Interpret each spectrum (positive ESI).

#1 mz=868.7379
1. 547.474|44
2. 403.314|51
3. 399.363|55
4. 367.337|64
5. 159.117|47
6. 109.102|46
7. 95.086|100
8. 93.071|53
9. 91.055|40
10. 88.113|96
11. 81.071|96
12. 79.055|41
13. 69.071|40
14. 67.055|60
Ion formula C55H98NO6+; adduct and structure open. Likely class: Glycerolipids. Observed at 944 s.

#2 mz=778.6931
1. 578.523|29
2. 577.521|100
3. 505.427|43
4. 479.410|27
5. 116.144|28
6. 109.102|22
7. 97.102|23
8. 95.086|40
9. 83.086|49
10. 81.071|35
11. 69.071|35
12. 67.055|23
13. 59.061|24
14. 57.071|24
Ion formula C48H92NO6+; adduct and structure open. Likely class: Glycerolipids. Observed at 945 s.

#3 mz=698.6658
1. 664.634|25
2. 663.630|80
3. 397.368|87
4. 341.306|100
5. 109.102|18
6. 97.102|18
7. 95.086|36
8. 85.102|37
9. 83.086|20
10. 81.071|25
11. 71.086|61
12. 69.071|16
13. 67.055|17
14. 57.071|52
Ion formula C43H88NO5+; adduct and structure open. Likely class: Glycerolipids. Observed at 943 s.

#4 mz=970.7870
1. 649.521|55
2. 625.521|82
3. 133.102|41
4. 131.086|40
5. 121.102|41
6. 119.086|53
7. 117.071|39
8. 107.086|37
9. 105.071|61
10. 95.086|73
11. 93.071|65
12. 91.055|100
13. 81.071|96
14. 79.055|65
Ion formula C63H104NO6+; adduct and structure open. Likely class: Glycerolipids. Observed at 949 s.

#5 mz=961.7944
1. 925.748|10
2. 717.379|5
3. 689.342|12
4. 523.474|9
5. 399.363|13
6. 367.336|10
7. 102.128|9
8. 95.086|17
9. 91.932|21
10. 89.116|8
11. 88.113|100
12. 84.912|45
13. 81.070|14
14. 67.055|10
Ion formula C61H105N2O6+; adduct and structure open. Another ion of the same compound would help confirm this. Observed at 946 s.

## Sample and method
Organism: Homo sapiens
Mass spectrometer: Q-Exactive
Preparation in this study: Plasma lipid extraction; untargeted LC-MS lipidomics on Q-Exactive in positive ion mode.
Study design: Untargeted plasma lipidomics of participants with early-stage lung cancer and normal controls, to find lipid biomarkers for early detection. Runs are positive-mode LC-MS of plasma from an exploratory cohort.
Material: plasma
Clinical group: normal control
Method: positive mode LC-MS, Q-Exactive
Dataset: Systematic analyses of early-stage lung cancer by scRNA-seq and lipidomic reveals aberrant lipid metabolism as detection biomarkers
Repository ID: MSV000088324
